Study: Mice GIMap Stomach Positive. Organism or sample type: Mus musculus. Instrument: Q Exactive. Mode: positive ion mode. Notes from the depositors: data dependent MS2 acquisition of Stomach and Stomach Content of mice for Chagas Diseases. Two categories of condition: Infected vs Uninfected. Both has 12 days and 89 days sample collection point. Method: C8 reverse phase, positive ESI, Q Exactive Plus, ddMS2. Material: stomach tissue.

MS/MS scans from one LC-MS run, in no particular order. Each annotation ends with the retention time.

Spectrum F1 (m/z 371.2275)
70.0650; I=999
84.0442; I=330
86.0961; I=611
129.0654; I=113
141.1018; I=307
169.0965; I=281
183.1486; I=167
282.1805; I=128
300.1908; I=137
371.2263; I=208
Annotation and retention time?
Likely formula C17H30N4O5 ([M+H]+, ion C17H31N4O5+). Likely class: Polypeptides. (p = 0.98). RT 0.96 min.
Annotated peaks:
m/z 70.0650 C4H8N+
m/z 84.0442 C4H6NO+
m/z 86.0961 C5H12N+
m/z 129.0654 C5H9N2O2+
m/z 141.1018 C7H13N2O+
m/z 169.0965 C8H13N2O2+
m/z 183.1486 C10H19N2O+
m/z 282.1805 C14H24N3O3+ (C3H7NO2 lost)
m/z 300.1908 C14H26N3O4+ (C3H5NO lost)
m/z 371.2263 C17H31N4O5+ (precursor)
Ranked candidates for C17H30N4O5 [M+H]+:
CCC(C)C(NC(=O)C1CCCN1C(=O)C(C)N)C(=O)NC(C)C(=O)O (in silico) (19%)
not listed (81%)

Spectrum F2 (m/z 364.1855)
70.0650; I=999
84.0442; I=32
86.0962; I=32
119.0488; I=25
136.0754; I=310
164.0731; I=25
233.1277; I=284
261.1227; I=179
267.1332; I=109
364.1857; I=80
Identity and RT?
Likely formula C18H25N3O5 ([M+H]+, ion C18H26N3O5+). (p = 0.99). RT 1.90 min.
Annotated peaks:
m/z 70.0650 C4H8N+
m/z 136.0754 C8H10NO+
m/z 233.1277 C13H17N2O2+
m/z 261.1227 C14H17N2O3+
m/z 267.1332 C13H19N2O4+ (C5H7NO lost)
m/z 364.1857 C18H26N3O5+ (precursor)

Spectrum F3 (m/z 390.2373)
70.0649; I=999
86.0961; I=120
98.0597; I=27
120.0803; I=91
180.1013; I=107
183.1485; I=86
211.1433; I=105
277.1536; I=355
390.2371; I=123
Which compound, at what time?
Likely formula C21H31N3O4 ([M+H]+, ion C21H32N3O4+). (p = 1.00). RT 2.41 min.
Annotated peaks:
m/z 70.0649 C4H8N+
m/z 86.0961 C5H12N+
m/z 120.0803 C8H10N+
m/z 180.1013 C10H14NO2+
m/z 183.1485 C10H19N2O+
m/z 211.1433 C11H19N2O2+
m/z 277.1536 C15H21N2O3+
m/z 390.2371 C21H32N3O4+ (precursor)
Ranked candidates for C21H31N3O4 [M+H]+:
COC(=O)C(Cc1ccccc1)NC(=O)C1CCCN1C(=O)C(N)CC(C)C (in silico) (20%)
not listed (80%)

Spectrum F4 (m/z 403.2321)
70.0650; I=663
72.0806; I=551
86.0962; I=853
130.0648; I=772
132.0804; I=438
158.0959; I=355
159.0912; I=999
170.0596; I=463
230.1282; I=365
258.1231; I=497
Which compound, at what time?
Likely formula C21H30N4O4 ([M+H]+, ion C21H31N4O4+). (p = 0.97). RT 2.46 min.
Annotated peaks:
m/z 70.0650 C4H8N+
m/z 72.0806 C4H10N+
m/z 86.0962 C5H12N+
m/z 130.0648 C9H8N+
m/z 132.0804 C9H10N+
m/z 158.0959 C11H12N+
m/z 159.0912 C10H11N2+
m/z 170.0596 C11H8NO+
m/z 230.1282 C13H16N3O+
m/z 258.1231 C14H16N3O2+
Ranked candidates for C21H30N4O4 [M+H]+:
COC(=O)C(CC(C)C)NC(=O)C(C)NC(=O)C(N)Cc1c[nH]c2ccccc12 (43%)
not listed (57%)

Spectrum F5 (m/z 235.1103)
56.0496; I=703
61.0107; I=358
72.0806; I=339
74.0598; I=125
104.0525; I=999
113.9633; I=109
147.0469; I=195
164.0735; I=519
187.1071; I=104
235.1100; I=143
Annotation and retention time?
Likely formula C9H18N2O3S ([M+H]+, ion C9H19N2O3S+). (p = 0.97). RT 1.09 min.
Annotated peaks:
m/z 56.0496 C3H6N+
m/z 61.0107 C2H5S+
m/z 72.0806 C4H10N+
m/z 74.0598 C3H8NO+
m/z 104.0525 C4H10NS+
m/z 113.9633 C3NO2S+
m/z 147.0469 C6H11O2S+ (C3H8N2O lost)
m/z 164.0735 C6H14NO2S+ (C3H5NO lost)
m/z 187.1071 C8H15N2O3+ (CH4S lost)
m/z 235.1100 C9H19N2O3S+ (precursor)
Ranked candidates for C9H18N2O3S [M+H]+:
COC(=O)C(CCSC)NC(=O)C(C)N (in silico) (20%)
not listed (80%)

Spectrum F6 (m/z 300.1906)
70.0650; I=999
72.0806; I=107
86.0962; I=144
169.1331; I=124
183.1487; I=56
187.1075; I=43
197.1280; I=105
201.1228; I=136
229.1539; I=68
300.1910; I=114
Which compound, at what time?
Likely formula C14H25N3O4 ([M+H]+, ion C14H26N3O4+). (p = 0.97). RT 1.60 min.
Annotated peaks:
m/z 70.0650 C4H8N+
m/z 72.0806 C4H10N+
m/z 86.0962 C5H12N+
m/z 169.1331 C9H17N2O+
m/z 183.1487 C10H19N2O+
m/z 187.1075 C8H15N2O3+
m/z 197.1280 C10H17N2O2+
m/z 201.1228 C9H17N2O3+ (C5H9NO lost)
m/z 229.1539 C11H21N2O3+ (C3H5NO lost)
m/z 300.1910 C14H26N3O4+ (precursor)

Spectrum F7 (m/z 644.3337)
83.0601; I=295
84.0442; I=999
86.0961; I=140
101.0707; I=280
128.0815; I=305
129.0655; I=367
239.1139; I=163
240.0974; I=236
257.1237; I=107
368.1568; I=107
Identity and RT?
Likely formula C26H45N9O10 ([M+H]+, ion C26H46N9O10+). Likely class: Carboxylic acids and derivatives. (p = 0.97). RT 1.41 min.
Annotated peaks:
m/z 83.0601 C4H7N2+
m/z 84.0442 C4H6NO+
m/z 86.0961 C5H12N+
m/z 101.0707 C4H9N2O+
m/z 128.0815 C5H10N3O+
m/z 129.0655 C5H9N2O2+
m/z 239.1139 C10H15N4O3+
m/z 240.0974 C10H14N3O4+
m/z 257.1237 C10H17N4O4+
m/z 368.1568 C17H24N2O7+•
Ranked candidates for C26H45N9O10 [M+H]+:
CC(C)CC(NC(=O)C(CCC(N)=O)NC(=O)C(CCC(N)=O)NC(=O)C(CCC(N)=O)NC(=O)C(N)CCC(N)=O)C(=O)O (in silico) (19%)
not listed (81%)

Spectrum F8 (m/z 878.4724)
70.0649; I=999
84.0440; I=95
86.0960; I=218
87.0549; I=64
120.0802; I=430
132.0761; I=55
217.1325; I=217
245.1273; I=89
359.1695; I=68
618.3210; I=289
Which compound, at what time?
Likely formula C44H63N9O10 ([M+H]+, ion C44H64N9O10+). (p = 0.91). RT 2.45 min.
Annotated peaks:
m/z 70.0649 C4H8N+
m/z 84.0440 C4H6NO+
m/z 86.0960 C5H12N+
m/z 87.0549 C3H7N2O+
m/z 120.0802 C8H10N+
m/z 132.0761 C4H10N3O2+
m/z 217.1325 C13H17N2O+
m/z 245.1273 C14H17N2O2+
m/z 618.3210 C29H44N7O8+

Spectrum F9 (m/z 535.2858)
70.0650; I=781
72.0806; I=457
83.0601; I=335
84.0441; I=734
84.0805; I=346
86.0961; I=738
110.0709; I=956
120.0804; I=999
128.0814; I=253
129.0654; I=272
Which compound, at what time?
Likely formula C25H38N6O7 ([M+H]+, ion C25H39N6O7+). (p = 0.98). RT 2.31 min.
Annotated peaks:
m/z 70.0650 C4H8N+
m/z 72.0806 C4H10N+
m/z 83.0601 C4H7N2+
m/z 84.0441 C4H6NO+
m/z 84.0805 C5H10N+
m/z 86.0961 C5H12N+
m/z 110.0709 C5H8N3+
m/z 120.0804 C8H10N+
m/z 128.0814 C5H10N3O+
m/z 129.0654 C5H9N2O2+
Ranked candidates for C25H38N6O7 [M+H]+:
CCC(C)C(NC(=O)C(Cc1ccccc1)NC(=O)C(CCC(N)=O)NC(=O)C(N)CCC(N)=O)C(=O)O (in silico) (7%)
CC(C)CC(NC(=O)C(Cc1ccccc1)NC(=O)C(CCC(N)=O)NC(=O)C(N)CCC(N)=O)C(=O)O (in silico) (7%)
not listed (86%)

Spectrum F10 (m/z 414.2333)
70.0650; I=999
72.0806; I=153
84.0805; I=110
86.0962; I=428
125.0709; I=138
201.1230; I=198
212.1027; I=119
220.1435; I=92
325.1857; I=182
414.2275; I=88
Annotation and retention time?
Likely formula C18H31N5O6 ([M+H]+, ion C18H32N5O6+). (p = 0.98). RT 1.56 min.
Annotated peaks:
m/z 70.0650 C4H8N+
m/z 72.0806 C4H10N+
m/z 84.0805 C5H10N+
m/z 86.0962 C5H12N+
m/z 125.0709 C6H9N2O+
m/z 201.1230 C9H17N2O3+
m/z 212.1027 C9H14N3O3+
m/z 220.1435 C12H18N3O+
m/z 325.1857 C15H25N4O4+ (C3H7NO2 lost)
Ranked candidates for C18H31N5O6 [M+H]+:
CCC(C)C(NC(=O)C1CCCN1C(=O)C(N)CC(N)=O)C(=O)NC(C)C(=O)O (in silico) (8%)
CC(C)CC(NC(=O)C1CCCN1C(=O)C(N)CC(N)=O)C(=O)NC(C)C(=O)O (in silico) (7%)
not listed (85%)

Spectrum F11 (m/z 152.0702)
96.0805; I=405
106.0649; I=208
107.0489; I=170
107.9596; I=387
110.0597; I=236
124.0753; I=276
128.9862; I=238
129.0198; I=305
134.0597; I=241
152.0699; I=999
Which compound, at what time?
Ion formula C8H10NO2+; adduct and structure open. (p = 0.99). RT 1.29 min.
Annotated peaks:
m/z 96.0805 C6H10N+ (C2O2 lost)
m/z 106.0649 C7H8N+ (CH2O2 lost)
m/z 107.0489 C7H7O+ (CH3NO lost)
m/z 110.0597 C6H8NO+ (C2H2O lost)
m/z 124.0753 C7H10NO+ (CO lost)
m/z 134.0597 C8H8NO+ (H2O lost)
m/z 152.0699 C8H10NO2+ (precursor)
Ranked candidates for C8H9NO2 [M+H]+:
1,2,3,6-Tetrahydrophthalimide, O=C1NC(=O)C2CC=CCC12 (14%)
4,5,6,7-tetrahydroisoindole-1,3-dione, O=C1NC(=O)C2=C1CCCC2 (14%)
not listed (72%)

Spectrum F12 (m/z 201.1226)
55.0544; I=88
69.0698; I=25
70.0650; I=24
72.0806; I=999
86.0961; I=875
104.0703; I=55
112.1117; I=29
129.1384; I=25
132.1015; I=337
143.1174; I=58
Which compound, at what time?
Ion formula C9H17N2O3+; adduct and structure open. (p = 0.99). RT 1.01 min.
Annotated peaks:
m/z 55.0544 C4H7+
m/z 72.0806 C4H10N+
m/z 86.0961 C5H12N+
m/z 104.0703 C4H10NO2+ (C5H7NO lost)
m/z 132.1015 C6H14NO2+ (C3H3NO lost)
m/z 143.1174 C7H15N2O+ (C2H2O2 lost)

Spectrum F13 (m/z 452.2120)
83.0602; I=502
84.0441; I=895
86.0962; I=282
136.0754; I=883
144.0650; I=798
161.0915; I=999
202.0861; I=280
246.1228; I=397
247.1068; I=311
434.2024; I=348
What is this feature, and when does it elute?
Likely formula C20H29N5O7 ([M+H]+, ion C20H30N5O7+). (p = 0.99). RT 0.97 min.
Annotated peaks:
m/z 83.0602 C4H7N2+
m/z 84.0441 C4H6NO+
m/z 86.0962 C5H12N+
m/z 136.0754 C8H10NO+
m/z 144.0650 C6H10NO3+
m/z 161.0915 C6H13N2O3+
m/z 202.0861 C12H12NO2+
m/z 246.1228 C13H16N3O2+
m/z 247.1068 C13H15N2O3+
m/z 434.2024 C20H28N5O6+ (H2O lost)
Ranked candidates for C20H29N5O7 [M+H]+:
COC(=O)C(CCC(N)=O)NC(=O)C(Cc1ccc(O)cc1)NC(=O)C(N)CCC(N)=O (in silico) (23%)
not listed (77%)

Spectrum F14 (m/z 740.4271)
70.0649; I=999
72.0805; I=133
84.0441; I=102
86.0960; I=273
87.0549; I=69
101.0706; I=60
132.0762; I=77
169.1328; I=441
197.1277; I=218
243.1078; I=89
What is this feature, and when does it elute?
Likely formula C33H57N9O10 ([M+H]+, ion C33H58N9O10+). (p = 0.96). RT 2.24 min.
Annotated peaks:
m/z 70.0649 C4H8N+
m/z 72.0805 C4H10N+
m/z 84.0441 C4H6NO+
m/z 86.0960 C5H12N+
m/z 87.0549 C3H7N2O+
m/z 101.0706 C4H9N2O+
m/z 132.0762 C4H10N3O2+
m/z 169.1328 C9H17N2O+
m/z 197.1277 C10H17N2O2+
m/z 243.1078 C9H15N4O4+

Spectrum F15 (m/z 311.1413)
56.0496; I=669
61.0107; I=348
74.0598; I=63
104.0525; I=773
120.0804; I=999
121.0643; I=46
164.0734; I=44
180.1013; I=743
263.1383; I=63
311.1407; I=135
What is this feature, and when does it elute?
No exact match. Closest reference: H-Met-Phe-OH, CSCCC(N)C(=O)NC(Cc1ccccc1)C(=O)O ([M+H]+ 297.1267), shifted by +14.0157 (+CH2). So [M+H]+ of C15H22N2O3S. Likely change: one more CH2 (methylated form or homolog). The formula is firmer than the structure. RT 2.38 min.
Annotated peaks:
m/z 56.0496 C3H6N+
m/z 61.0107 C2H5S+
m/z 74.0598 C3H8NO+
m/z 104.0525 C4H10NS+
m/z 120.0804 C8H10N+
m/z 180.1013 C10H14NO2+
m/z 263.1383 C14H19N2O3+ (CH4S lost)
m/z 311.1407 C15H23N2O3S+ (precursor)

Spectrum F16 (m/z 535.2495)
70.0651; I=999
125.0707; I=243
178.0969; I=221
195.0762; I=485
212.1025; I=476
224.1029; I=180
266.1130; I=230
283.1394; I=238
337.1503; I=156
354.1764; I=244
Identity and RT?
Likely formula C24H34N6O8 ([M+H]+, ion C24H35N6O8+). (p = 0.98). RT 1.87 min.
Annotated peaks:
m/z 70.0651 C4H8N+
m/z 125.0707 C6H9N2O+
m/z 178.0969 C9H12N3O+
m/z 195.0762 C9H11N2O3+
m/z 212.1025 C9H14N3O3+
m/z 224.1029 C10H14N3O3+
m/z 266.1130 C12H16N3O4+
m/z 283.1394 C12H19N4O4+
m/z 337.1503 C15H21N4O5+
m/z 354.1764 C15H24N5O5+
Ranked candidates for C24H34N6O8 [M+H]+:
CC(NC(=O)C(C)NC(=O)C1CCCN1C(=O)C(N)CC(N)=O)C(=O)NC(Cc1ccc(O)cc1)C(=O)O (in silico) (23%)
not listed (77%)

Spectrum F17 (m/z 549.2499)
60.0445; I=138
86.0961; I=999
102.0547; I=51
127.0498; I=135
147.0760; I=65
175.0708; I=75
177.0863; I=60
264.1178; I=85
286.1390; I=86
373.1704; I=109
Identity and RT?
Likely formula C21H36N6O11 ([M+H]+, ion C21H37N6O11+). (p = 0.99). RT 0.97 min.
Annotated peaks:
m/z 60.0445 C2H6NO+
m/z 86.0961 C5H12N+
m/z 102.0547 C4H8NO2+
m/z 127.0498 C5H7N2O2+
m/z 147.0760 C5H11N2O3+
m/z 175.0708 C6H11N2O4+
m/z 177.0863 C6H13N2O4+
m/z 264.1178 C9H18N3O6+
m/z 286.1390 C12H20N3O5+

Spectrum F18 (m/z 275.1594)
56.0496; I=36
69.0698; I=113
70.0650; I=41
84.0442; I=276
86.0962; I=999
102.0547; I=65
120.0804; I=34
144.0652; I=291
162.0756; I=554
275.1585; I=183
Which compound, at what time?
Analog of Leu-Glu (CC(C)CC(N)C(=O)NC(CCC(=O)O)C(=O)O); mass difference +14.0157, +CH2. Likely C12H22N2O5, observed as [M+H]+. Reads as one more CH2 (methylated form or homolog). The scaffold is a hypothesis. RT 1.73 min.
Annotated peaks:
m/z 69.0698 C5H9+
m/z 70.0650 C4H8N+
m/z 84.0442 C4H6NO+
m/z 86.0962 C5H12N+
m/z 102.0547 C4H8NO2+
m/z 144.0652 C6H10NO3+
m/z 162.0756 C6H12NO4+
m/z 275.1585 C12H23N2O5+ (precursor)

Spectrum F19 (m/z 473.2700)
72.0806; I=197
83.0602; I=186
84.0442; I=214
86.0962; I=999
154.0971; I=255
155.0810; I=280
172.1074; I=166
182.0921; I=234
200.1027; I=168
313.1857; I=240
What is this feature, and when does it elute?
Likely formula C20H36N6O7 ([M+H]+, ion C20H37N6O7+). Likely class: Polypeptides. (p = 0.97). RT 1.58 min.
Annotated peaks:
m/z 72.0806 C4H10N+
m/z 83.0602 C4H7N2+
m/z 84.0442 C4H6NO+
m/z 86.0962 C5H12N+
m/z 154.0971 C7H12N3O+
m/z 155.0810 C7H11N2O2+
m/z 172.1074 C7H14N3O2+
m/z 182.0921 C8H12N3O2+
m/z 200.1027 C8H14N3O3+
m/z 313.1857 C14H25N4O4+
Ranked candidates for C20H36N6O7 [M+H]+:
CCC(C)C(NC(=O)C(C)NC(=O)C(N)CCC(N)=O)C(=O)NC(C)C(=O)NC(C)C(=O)O (in silico) (17%)
not listed (83%)

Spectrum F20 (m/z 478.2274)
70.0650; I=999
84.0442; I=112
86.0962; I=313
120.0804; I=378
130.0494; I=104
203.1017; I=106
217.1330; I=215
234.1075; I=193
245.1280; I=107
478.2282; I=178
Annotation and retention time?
Likely formula C22H31N5O7 ([M+H]+, ion C22H32N5O7+). (p = 0.99). RT 1.13 min.
Annotated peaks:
m/z 70.0650 C4H8N+
m/z 84.0442 C4H6NO+
m/z 86.0962 C5H12N+
m/z 120.0804 C8H10N+
m/z 130.0494 C5H8NO3+
m/z 203.1017 C8H15N2O4+
m/z 217.1330 C13H17N2O+
m/z 234.1075 C8H16N3O5+
m/z 245.1280 C14H17N2O2+
m/z 478.2282 C22H32N5O7+ (precursor)
Ranked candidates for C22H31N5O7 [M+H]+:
NC(=O)CCC(NC(=O)C(CO)NC(=O)C(Cc1ccccc1)NC(=O)C1CCCN1)C(=O)O (in silico) (22%)
not listed (78%)

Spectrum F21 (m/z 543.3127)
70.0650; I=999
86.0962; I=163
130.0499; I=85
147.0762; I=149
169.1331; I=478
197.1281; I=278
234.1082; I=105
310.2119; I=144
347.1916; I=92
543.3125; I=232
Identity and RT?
Likely formula C24H42N6O8 ([M+H]+, ion C24H43N6O8+). Likely class: Polypeptides. (p = 0.98). RT 1.98 min.
Annotated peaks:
m/z 70.0650 C4H8N+
m/z 86.0962 C5H12N+
m/z 130.0499 C5H8NO3+
m/z 147.0762 C5H11N2O3+
m/z 169.1331 C9H17N2O+
m/z 197.1281 C10H17N2O2+
m/z 234.1082 C8H16N3O5+
m/z 310.2119 C16H28N3O3+
m/z 347.1916 C14H27N4O6+
m/z 543.3125 C24H43N6O8+ (precursor)
Ranked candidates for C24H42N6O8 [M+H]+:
CCC(C)C(NC(=O)C(NC(=O)C1CCCN1)C(C)C)C(=O)NC(CO)C(=O)NC(CCC(N)=O)C(=O)O (in silico) (17%)
not listed (83%)

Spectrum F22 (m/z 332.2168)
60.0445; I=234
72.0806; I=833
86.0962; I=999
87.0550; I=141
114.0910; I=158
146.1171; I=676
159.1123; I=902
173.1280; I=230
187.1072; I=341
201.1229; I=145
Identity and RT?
Likely formula C15H29N3O5 ([M+H]+, ion C15H30N3O5+). (p = 0.93). RT 2.32 min.
Annotated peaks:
m/z 60.0445 C2H6NO+
m/z 72.0806 C4H10N+
m/z 86.0962 C5H12N+
m/z 87.0550 C3H7N2O+
m/z 114.0910 C6H12NO+
m/z 146.1171 C7H16NO2+
m/z 159.1123 C7H15N2O2+
m/z 173.1280 C8H17N2O2+
m/z 187.1072 C8H15N2O3+
m/z 201.1229 C9H17N2O3+
Ranked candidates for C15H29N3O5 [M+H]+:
Ser-Ile-Ile, CCC(C)C(NC(=O)C(NC(=O)C(N)CO)C(C)CC)C(=O)O (8%)
Ser-Leu-Ile, CCC(C)C(NC(=O)C(CC(C)C)NC(=O)C(N)CO)C(=O)O (4%)
Ser-Ile-Leu, CCC(C)C(NC(=O)C(N)CO)C(=O)NC(CC(C)C)C(=O)O (3%)
not listed (85%)

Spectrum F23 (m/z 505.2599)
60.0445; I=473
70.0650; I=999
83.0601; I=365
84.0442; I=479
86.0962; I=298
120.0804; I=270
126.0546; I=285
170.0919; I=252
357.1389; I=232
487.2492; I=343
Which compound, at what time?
Likely formula C20H36N6O9 ([M+H]+, ion C20H37N6O9+). (p = 0.98). RT 0.90 min.
Annotated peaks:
m/z 60.0445 C2H6NO+
m/z 70.0650 C4H8N+
m/z 83.0601 C4H7N2+
m/z 84.0442 C4H6NO+
m/z 86.0962 C5H12N+
m/z 120.0804 C8H10N+
m/z 126.0546 C6H8NO2+
m/z 170.0919 C7H12N3O2+
m/z 357.1389 C14H21N4O7+
m/z 487.2492 C20H35N6O8+ (H2O lost)
Ranked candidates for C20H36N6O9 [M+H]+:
CC(C)CC(NC(=O)C(C)NC(=O)C(CO)NC(=O)C(CO)NC(=O)C(N)CCC(N)=O)C(=O)O (in silico) (15%)
not listed (85%)

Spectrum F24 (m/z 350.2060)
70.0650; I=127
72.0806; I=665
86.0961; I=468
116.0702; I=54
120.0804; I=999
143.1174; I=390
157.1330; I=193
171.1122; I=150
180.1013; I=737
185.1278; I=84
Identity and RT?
Likely formula C18H27N3O4 ([M+H]+, ion C18H28N3O4+). (p = 0.97). RT 2.35 min.
Annotated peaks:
m/z 70.0650 C4H8N+
m/z 72.0806 C4H10N+
m/z 86.0961 C5H12N+
m/z 116.0702 C5H10NO2+
m/z 120.0804 C8H10N+
m/z 143.1174 C7H15N2O+
m/z 157.1330 C8H17N2O+
m/z 171.1122 C8H15N2O2+
m/z 180.1013 C10H14NO2+
m/z 185.1278 C9H17N2O2+

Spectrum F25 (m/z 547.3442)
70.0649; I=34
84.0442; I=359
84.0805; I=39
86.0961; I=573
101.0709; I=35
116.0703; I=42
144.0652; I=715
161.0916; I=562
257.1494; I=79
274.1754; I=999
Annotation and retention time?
Ion formula C24H47N6O8+; adduct and structure open. (p = 0.99). RT 1.40 min.
Annotated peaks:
m/z 84.0442 C4H6NO+
m/z 86.0961 C5H12N+
m/z 116.0703 C5H10NO2+
m/z 144.0652 C6H10NO3+
m/z 161.0916 C6H13N2O3+
m/z 274.1754 C12H24N3O4+

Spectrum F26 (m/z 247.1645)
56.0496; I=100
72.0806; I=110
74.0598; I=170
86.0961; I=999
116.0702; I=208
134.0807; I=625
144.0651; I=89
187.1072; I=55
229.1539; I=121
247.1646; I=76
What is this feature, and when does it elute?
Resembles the [M+H]+ spectrum of Leu-Glu (CC(C)CC(N)C(=O)NC(CCC(=O)O)C(=O)O, m/z 261.1445); the precursor differs by +H2 -O. So [M+H]+ of C11H22N2O4. The link is tentative. RT 1.03 min.
Annotated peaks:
m/z 72.0806 C4H10N+
m/z 86.0961 C5H12N+
m/z 116.0702 C5H10NO2+
m/z 134.0807 C5H12NO3+
m/z 229.1539 C11H21N2O3+ (H2O lost)
m/z 247.1646 C11H23N2O4+ (precursor)

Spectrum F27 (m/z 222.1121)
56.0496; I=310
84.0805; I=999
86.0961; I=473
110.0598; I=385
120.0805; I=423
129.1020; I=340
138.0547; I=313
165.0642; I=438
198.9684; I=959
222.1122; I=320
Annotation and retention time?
Ion formula C12H16NO3+; adduct and structure open. (p = 0.91). RT 1.77 min.
Annotated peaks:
m/z 56.0496 C3H6N+
m/z 84.0805 C5H10N+
m/z 86.0961 C5H12N+
m/z 110.0598 C6H8NO+
m/z 120.0805 C8H10N+
m/z 138.0547 C7H8NO2+ (C5H8O lost)
m/z 222.1122 C12H16NO3+ (precursor)

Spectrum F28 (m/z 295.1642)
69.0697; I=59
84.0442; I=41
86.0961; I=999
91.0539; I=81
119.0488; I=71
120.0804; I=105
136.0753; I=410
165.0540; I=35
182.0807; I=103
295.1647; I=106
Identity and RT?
[M+H]+ of C15H22N2O4. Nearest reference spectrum Ile-Tyr, CCC(C)C(N)C(=O)NC(Cc1ccc(O)cc1)C(=O)O; the fit is partial, so an isomer is as likely. RT 1.51 min.
Annotated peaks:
m/z 86.0961 C5H12N+
m/z 91.0539 C7H7+
m/z 119.0488 C8H7O+
m/z 120.0804 C8H10N+
m/z 136.0753 C8H10NO+
m/z 165.0540 C9H9O3+
m/z 182.0807 C9H12NO3+
m/z 295.1647 C15H23N2O4+ (precursor)

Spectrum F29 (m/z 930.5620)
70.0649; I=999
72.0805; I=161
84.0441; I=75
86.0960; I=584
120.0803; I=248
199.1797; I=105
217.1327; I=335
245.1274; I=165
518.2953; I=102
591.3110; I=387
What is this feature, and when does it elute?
Likely formula C46H75N9O11 ([M+H]+, ion C46H76N9O11+). (p = 0.91). RT 2.52 min.
Annotated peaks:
m/z 70.0649 C4H8N+
m/z 72.0805 C4H10N+
m/z 84.0441 C4H6NO+
m/z 86.0960 C5H12N+
m/z 120.0803 C8H10N+
m/z 199.1797 C11H23N2O+
m/z 217.1327 C13H17N2O+
m/z 245.1274 C14H17N2O2+
m/z 591.3110 C28H43N6O8+

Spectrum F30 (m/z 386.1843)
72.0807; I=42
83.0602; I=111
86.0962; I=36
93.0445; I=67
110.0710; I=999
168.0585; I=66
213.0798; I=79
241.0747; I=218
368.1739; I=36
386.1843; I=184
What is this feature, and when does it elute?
Likely formula C16H27N5O4S ([M+H]+, ion C16H28N5O4S+). (p = 0.99). RT 1.94 min.
Annotated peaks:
m/z 72.0807 C4H10N+
m/z 83.0602 C4H7N2+
m/z 93.0445 C5H5N2+
m/z 110.0710 C5H8N3+
m/z 168.0585 C7H10N3S+
m/z 213.0798 C8H13N4OS+
m/z 241.0747 C9H13N4O2S+
m/z 386.1843 C16H28N5O4S+ (precursor)

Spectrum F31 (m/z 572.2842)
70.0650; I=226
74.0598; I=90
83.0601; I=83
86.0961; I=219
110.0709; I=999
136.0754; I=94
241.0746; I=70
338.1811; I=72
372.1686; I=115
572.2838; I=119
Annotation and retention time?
Likely formula C24H41N7O7S ([M+H]+, ion C24H42N7O7S+). (p = 0.99). RT 2.16 min.
Annotated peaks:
m/z 70.0650 C4H8N+
m/z 74.0598 C3H8NO+
m/z 83.0601 C4H7N2+
m/z 86.0961 C5H12N+
m/z 110.0709 C5H8N3+
m/z 136.0754 C8H10NO+
m/z 338.1811 C15H24N5O4+
m/z 372.1686 C15H26N5O4S+
m/z 572.2838 C24H42N7O7S+ (precursor)

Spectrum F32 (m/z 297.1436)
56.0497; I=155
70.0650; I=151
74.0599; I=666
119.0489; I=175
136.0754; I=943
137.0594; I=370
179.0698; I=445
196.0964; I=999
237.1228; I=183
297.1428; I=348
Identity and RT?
Likely formula C14H20N2O5 ([M+H]+, ion C14H21N2O5+). (p = 0.99). RT 1.93 min.
Annotated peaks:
m/z 56.0497 C3H6N+
m/z 70.0650 C4H8N+
m/z 74.0599 C3H8NO+
m/z 119.0489 C8H7O+
m/z 136.0754 C8H10NO+
m/z 137.0594 C8H9O2+
m/z 179.0698 C10H11O3+
m/z 196.0964 C10H14NO3+
m/z 237.1228 C12H17N2O3+ (C2H4O2 lost)
m/z 297.1428 C14H21N2O5+ (precursor)
Ranked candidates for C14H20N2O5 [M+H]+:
COC(=O)C(Cc1ccc(O)cc1)NC(=O)C(N)C(C)O (in silico) (22%)
not listed (78%)

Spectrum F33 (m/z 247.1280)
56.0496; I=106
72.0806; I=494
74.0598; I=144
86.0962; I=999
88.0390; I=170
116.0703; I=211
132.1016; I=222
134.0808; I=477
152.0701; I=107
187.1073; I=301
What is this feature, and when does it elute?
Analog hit: gamma-Glutamyl-2-aminobutyric acid | CCC(NC(=O)CCC(N)C(=O)O)C(=O)O | [M+H]+ | delta +14.0157 | +CH2. Likely C10H18N2O5, observed as [M+H]+. The scaffold is a hypothesis. RT 1.00 min.
Annotated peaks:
m/z 72.0806 C4H10N+
m/z 74.0598 C3H8NO+
m/z 86.0962 C5H12N+
m/z 88.0390 C3H6NO2+
m/z 116.0703 C5H10NO2+
m/z 132.1016 C6H14NO2+
m/z 134.0808 C5H12NO3+
m/z 187.1073 C8H15N2O3+ (C2H4O2 lost)

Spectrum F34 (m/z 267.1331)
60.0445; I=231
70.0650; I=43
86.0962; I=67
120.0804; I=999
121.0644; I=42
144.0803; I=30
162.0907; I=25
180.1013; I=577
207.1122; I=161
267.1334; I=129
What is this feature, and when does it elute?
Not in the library, but it fragments like 3-hydroxypentanoyl phenylalanine (CCC(O)CC(=O)NC(Cc1ccccc1)C(=O)O) offset by +0.9952 = +N -CH. So [M+H]+ of C13H18N2O4. The link is tentative. RT 2.22 min.
Annotated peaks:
m/z 60.0445 C2H6NO+
m/z 120.0804 C8H10N+
m/z 121.0644 C8H9O+
m/z 180.1013 C10H14NO2+ (C3H5NO2 lost)
m/z 207.1122 C11H15N2O2+ (C2H4O2 lost)
m/z 267.1334 C13H19N2O4+ (precursor)

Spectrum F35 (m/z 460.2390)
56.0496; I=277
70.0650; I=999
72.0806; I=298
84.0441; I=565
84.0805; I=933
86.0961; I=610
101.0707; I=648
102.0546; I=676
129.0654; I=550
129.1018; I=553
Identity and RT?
Likely formula C19H33N5O8 ([M+H]+, ion C19H34N5O8+). Likely class: Carboxylic acids and derivatives. (p = 0.97). RT 2.06 min.
Annotated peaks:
m/z 56.0496 C3H6N+
m/z 70.0650 C4H8N+
m/z 72.0806 C4H10N+
m/z 84.0441 C4H6NO+
m/z 84.0805 C5H10N+
m/z 86.0961 C5H12N+
m/z 101.0707 C4H9N2O+
m/z 102.0546 C4H8NO2+
m/z 129.0654 C5H9N2O2+
m/z 129.1018 C6H13N2O+

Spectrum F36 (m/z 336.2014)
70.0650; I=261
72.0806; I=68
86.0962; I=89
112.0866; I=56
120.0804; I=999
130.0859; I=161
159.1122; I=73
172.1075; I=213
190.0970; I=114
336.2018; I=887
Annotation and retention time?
Level 3: related to the [M+H]+ ion of 2-(2-amino-3-phenylpropanamido)-5-carbamimidamidopentanoic acid, NC(N)=NCCCC(NC(=O)C(N)Cc1ccccc1)C(=O)O, with +CH2 (+14.0157 Da). So [M+H]+ of C16H25N5O3. Likely change: one more CH2 (methylated form or homolog). The link is tentative. RT 0.90 min.
Annotated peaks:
m/z 70.0650 C4H8N+
m/z 72.0806 C4H10N+
m/z 86.0962 C5H12N+
m/z 112.0866 C5H10N3+
m/z 120.0804 C8H10N+
m/z 130.0859 C6H12NO2+
m/z 172.1075 C7H14N3O2+
m/z 190.0970 C10H12N3O+
m/z 336.2018 C16H26N5O3+ (precursor)
